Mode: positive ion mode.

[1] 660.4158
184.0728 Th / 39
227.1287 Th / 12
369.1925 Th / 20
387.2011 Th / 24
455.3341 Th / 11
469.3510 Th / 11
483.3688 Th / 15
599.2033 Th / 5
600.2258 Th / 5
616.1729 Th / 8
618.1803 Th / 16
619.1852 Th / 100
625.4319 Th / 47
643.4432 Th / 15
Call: Unknown. Elutes at 2.1 min.

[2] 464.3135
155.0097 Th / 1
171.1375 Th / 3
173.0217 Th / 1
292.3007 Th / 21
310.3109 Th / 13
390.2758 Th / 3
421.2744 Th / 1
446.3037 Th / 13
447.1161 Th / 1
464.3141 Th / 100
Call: Lipid LPE O-18:2 (C23H46NO6P, [M+H]+); chains and positions are not fixed. (p = 0.95). Elutes at 2.1 min.
Peaks: 171.1375 C10H19O2+; 173.0217 C3H10O6P+; 292.3007 C20H38N+; 310.3109 C20H40NO+; 390.2758 C20H41NO4P+ loss of C3H6O2; 446.3037 C23H45NO5P+ loss of H2O; 464.3141 C23H47NO6P+ (precursor)

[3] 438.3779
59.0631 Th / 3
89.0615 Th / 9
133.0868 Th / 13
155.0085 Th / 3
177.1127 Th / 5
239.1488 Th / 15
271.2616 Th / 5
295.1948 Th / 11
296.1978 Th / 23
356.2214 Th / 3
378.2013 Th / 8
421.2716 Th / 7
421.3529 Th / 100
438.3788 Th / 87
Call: Likely formula C23H48O6 ([M+NH4]+, ion C23H52NO6+). Class: Organooxygen compounds. (p = 0.97). Elutes at 2.1 min.
Candidates for C23H48O6 [M+NH4]+, with the chance of each: 30% 2-[2-[2-[2-(2-tridecoxyethoxy)ethoxy]ethoxy]ethoxy]ethanol, CCCCCCCCCCCCCOCCOCCOCCOCCOCCO; 70% something else
Peaks: 239.1488 C10H23O6+; 421.3529 C23H49O6+ loss of NH3; 438.3788 C23H52NO6+ (precursor)

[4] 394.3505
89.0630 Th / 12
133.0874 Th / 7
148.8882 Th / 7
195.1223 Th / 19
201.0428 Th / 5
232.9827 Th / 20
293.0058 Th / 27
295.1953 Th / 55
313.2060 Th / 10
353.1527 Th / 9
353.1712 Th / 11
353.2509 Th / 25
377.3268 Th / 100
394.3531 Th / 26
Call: No confident match or formula. Elutes at 2.2 min.

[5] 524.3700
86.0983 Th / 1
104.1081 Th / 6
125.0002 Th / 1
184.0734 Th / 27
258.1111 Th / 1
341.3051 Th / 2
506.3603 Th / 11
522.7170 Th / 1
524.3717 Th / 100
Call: Fragments are those of a lysophosphatidylcholine. Mass fits LPC 18:0, C26H54NO7P, as [M+H]+. Elutes at 2.4 min.
Peaks: 104.1081 C5H14NO+; 125.0002 C2H6O4P+; 184.0734 C5H15NO4P+; 341.3051 C21H41O3+; 506.3603 C26H53NO6P+ loss of H2O; 524.3717 C26H55NO7P+ (precursor)

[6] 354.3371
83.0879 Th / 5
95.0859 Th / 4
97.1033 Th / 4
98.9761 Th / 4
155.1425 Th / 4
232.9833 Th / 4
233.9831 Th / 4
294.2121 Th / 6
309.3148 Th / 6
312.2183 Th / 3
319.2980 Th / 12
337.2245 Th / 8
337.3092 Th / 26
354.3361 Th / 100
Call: Composition C22H44NO2+; not identified further. (p = 0.97). Elutes at 2.4 min.
Peaks: 95.0859 C7H11+; 155.1425 C10H19O+; 309.3148 C21H41O+ loss of CH3NO; 319.2980 C22H39O+ loss of H2O + NH3; 337.3092 C22H41O2+ loss of NH3; 354.3361 C22H44NO2+ (precursor)

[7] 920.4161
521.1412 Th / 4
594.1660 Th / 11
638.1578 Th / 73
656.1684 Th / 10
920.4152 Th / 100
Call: Unknown. Elutes at 2.5 min.

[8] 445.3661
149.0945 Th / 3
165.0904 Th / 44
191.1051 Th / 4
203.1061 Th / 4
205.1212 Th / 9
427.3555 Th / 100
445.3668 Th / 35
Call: Composition C29H49O3+; not identified further. Class: Prenol lipids. (p = 1.00). Elutes at 2.5 min.
Candidates for C29H48O3 [M+H]+, with the chance of each: 9% Cc1c(C)c2c(c(C)c1O)CCC(C)(CCCC(C)CCCC(C)CCCC(C)C=O)O2 (in silico); 3% CC(C)=CCCC(C)CCCC(C)CCCC(C)(O)CCC1=C(C)C(=O)C(C)=C(C)C1=O; 88% something else
Peaks: 165.0904 C10H13O2+; 205.1212 C13H17O2+; 427.3555 C29H47O2+ loss of H2O; 445.3668 C29H49O3+ (precursor)

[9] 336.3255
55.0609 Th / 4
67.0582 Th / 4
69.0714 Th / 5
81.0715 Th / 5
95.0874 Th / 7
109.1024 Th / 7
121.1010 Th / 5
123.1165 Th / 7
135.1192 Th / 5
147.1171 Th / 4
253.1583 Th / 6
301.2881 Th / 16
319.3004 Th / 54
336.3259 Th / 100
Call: Composition C22H42NO+; not identified further. (p = 1.00). Elutes at 2.6 min.
Peaks: 109.1024 C8H13+; 121.1010 C9H13+; 123.1165 C9H15+; 147.1171 C11H15+; 301.2881 C22H37+ loss of H2O + NH3; 319.3004 C22H39O+ loss of NH3; 336.3259 C22H42NO+ (precursor)

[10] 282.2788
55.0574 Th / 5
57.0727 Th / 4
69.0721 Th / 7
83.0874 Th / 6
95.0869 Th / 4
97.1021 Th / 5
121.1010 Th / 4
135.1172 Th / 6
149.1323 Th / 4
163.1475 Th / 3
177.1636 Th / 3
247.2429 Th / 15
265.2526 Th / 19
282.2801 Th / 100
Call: Likely formula C18H35NO ([M+H]+, ion C18H36NO+). Class: Fatty Acyls. (p = 0.90). Elutes at 2.6 min.
Peaks: 97.1021 C7H13+; 121.1010 C9H13+; 135.1172 C10H15+; 149.1323 C11H17+; 247.2429 C18H31+ loss of H2O + NH3; 265.2526 C18H33O+ loss of NH3; 282.2801 C18H36NO+ (precursor)

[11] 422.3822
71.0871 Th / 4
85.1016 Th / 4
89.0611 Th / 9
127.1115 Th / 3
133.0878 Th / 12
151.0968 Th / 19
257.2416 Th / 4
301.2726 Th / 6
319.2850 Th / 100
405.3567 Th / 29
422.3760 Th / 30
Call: Likely formula C23H48O5 ([M+NH4]+, ion C23H52NO5+). Class: Organooxygen compounds. (p = 0.97). Elutes at 2.8 min.
Peaks: 85.1016 C6H13+; 151.0968 C6H15O4+; 319.2850 C18H39O4+; 405.3567 C23H49O5+ loss of NH3

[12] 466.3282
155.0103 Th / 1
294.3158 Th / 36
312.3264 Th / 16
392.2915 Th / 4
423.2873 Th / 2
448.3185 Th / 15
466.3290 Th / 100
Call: Likely formula C23H48NO6P ([M+H]+, ion C23H49NO6P+). Class: Glycerophospholipids. (p = 0.98). Elutes at 2.8 min.
Peaks: 155.0103 C3H8O5P+; 294.3158 C20H40N+; 312.3264 C20H42NO+; 392.2915 C20H43NO4P+ loss of C3H6O2; 423.2873 C21H44O6P+ loss of C2H5N; 448.3185 C23H47NO5P+ loss of H2O; 466.3290 C23H49NO6P+ (precursor)

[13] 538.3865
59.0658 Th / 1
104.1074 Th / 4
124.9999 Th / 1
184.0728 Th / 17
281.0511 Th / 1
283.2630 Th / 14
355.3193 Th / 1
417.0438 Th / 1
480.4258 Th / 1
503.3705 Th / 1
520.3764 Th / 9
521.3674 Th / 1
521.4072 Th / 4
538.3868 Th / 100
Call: [M+H]+ of LPC 19:0, C27H56NO7P (rule-based lipid annotation). Elutes at 2.8 min.
Peaks: 104.1074 C5H14NO+; 124.9999 C2H6O4P+; 184.0728 C5H15NO4P+; 283.2630 C18H35O2+; 355.3193 C22H43O3+; 520.3764 C27H55NO6P+ loss of H2O; 538.3868 C27H57NO7P+ (precursor)

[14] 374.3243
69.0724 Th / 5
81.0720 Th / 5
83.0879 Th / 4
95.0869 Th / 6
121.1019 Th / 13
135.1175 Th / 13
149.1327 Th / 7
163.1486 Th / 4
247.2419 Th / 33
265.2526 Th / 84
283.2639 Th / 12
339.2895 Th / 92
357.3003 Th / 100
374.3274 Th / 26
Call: Lipid MG 18:1 (C21H40O4, [M+NH4]+); chains and positions are not fixed. (p = 0.91). Elutes at 2.9 min.
Peaks: 121.1019 C9H13+; 135.1175 C10H15+; 149.1327 C11H17+; 247.2419 C18H31+; 265.2526 C18H33O+; 283.2639 C18H35O2+ loss of C3H9NO2; 339.2895 C21H39O3+ loss of H2O + NH3; 357.3003 C21H41O4+ loss of NH3; 374.3274 C21H44NO4+ (precursor)

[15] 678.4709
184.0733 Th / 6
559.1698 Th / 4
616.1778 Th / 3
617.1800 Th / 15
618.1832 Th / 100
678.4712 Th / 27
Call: No annotation. Elutes at 3.0 min.

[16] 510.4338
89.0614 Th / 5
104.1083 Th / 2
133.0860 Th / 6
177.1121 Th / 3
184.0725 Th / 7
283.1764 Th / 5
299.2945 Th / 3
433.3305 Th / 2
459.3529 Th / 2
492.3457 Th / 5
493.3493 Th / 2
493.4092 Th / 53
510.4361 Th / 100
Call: Likely formula C27H56O7 ([M+NH4]+, ion C27H60NO7+). Class: Organooxygen compounds. (p = 0.97). Elutes at 3.0 min.
Candidates for C27H56O7 [M+NH4]+, with the chance of each: 51% CCCCCCCCCCCCCCCOCCOCCOCCOCCOCCOCCO; 49% something else
Peaks: 283.1764 C12H27O7+; 493.4092 C27H57O7+ loss of NH3; 510.4361 C27H60NO7+ (precursor)

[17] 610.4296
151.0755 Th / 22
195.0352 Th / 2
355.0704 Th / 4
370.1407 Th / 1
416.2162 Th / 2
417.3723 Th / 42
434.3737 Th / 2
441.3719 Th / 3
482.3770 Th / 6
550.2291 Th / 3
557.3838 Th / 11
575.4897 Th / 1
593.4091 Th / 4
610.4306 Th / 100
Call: Likely formula C34H56O8 ([M+NH4]+, ion C34H60NO8+). Class: Prenol lipids. (p = 0.97). Elutes at 3.1 min.
Candidates for C34H56O8 [M+NH4]+, with the chance of each: 19% Cc1c(OC2OC(C(=O)O)C(O)C(O)C2O)cc2c(c1C)OC(C)(CCCC(C)CCCC(C)CCCC(C)C)CC2 (in silico); 81% something else
Peaks: 151.0755 C9H11O2+; 417.3723 C28H49O2+; 441.3719 C30H49O2+; 482.3770 C32H50O3+•; 557.3838 C34H53O6+ loss of 2 H2O + NH3; 593.4091 C34H57O8+ loss of NH3; 610.4306 C34H60NO8+ (precursor)

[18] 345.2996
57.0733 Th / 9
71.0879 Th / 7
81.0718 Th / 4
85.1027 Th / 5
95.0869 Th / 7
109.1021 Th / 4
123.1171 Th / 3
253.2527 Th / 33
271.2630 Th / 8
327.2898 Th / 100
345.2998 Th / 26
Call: Composition C20H41O4+; not identified further. Class: Glycerolipids. (p = 1.00). Elutes at 3.1 min.
Peaks: 253.2527 C17H33O+ loss of C3H8O3; 271.2630 C17H35O2+ loss of C3H6O2; 327.2898 C20H39O3+ loss of H2O; 345.2998 C20H41O4+ (precursor)

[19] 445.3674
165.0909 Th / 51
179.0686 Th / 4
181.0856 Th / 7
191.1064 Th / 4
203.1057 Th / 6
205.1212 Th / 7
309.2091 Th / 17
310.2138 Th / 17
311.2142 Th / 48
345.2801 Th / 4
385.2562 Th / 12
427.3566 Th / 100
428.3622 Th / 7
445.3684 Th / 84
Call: Composition C29H49O3+; not identified further. Class: Prenol lipids. (p = 1.00). Elutes at 3.1 min.
Candidates for C29H48O3 [M+H]+, with the chance of each: 9% Cc1c(C)c2c(c(C)c1O)CCC(C)(CCCC(C)CCCC(C)CCCC(C)C=O)O2 (in silico); 3% CC(C)=CCCC(C)CCCC(C)CCCC(C)(O)CCC1=C(C)C(=O)C(C)=C(C)C1=O; 88% something else
Peaks: 165.0909 C10H13O2+; 181.0856 C10H13O3+; 191.1064 C12H15O2+; 203.1057 C13H15O2+; 205.1212 C13H17O2+; 345.2801 C23H37O2+; 427.3566 C29H47O2+ loss of H2O; 445.3684 C29H49O3+ (precursor)

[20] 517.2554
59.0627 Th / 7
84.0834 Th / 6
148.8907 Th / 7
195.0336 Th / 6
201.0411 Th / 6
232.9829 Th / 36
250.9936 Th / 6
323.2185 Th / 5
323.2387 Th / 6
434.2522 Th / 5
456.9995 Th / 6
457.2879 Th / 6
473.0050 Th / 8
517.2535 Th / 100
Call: No confident match or formula. Elutes at 3.2 min.

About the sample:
Sample origin: Homo sapiens
Study design: Lipidomics of subcutaneous white adipose tissue biopsies from patients carrying different hormone-sensitive lipase (HSL) variants. The design compares wild type, heterozygous and knockout HSL carriers.
Sample: method: QTOF positive mode; material: white subcutaneous adipose tissue
Title: Metabolomics Workbench ST000662 - GNPS - Lipidomics of hormone-sensitive lipase variants
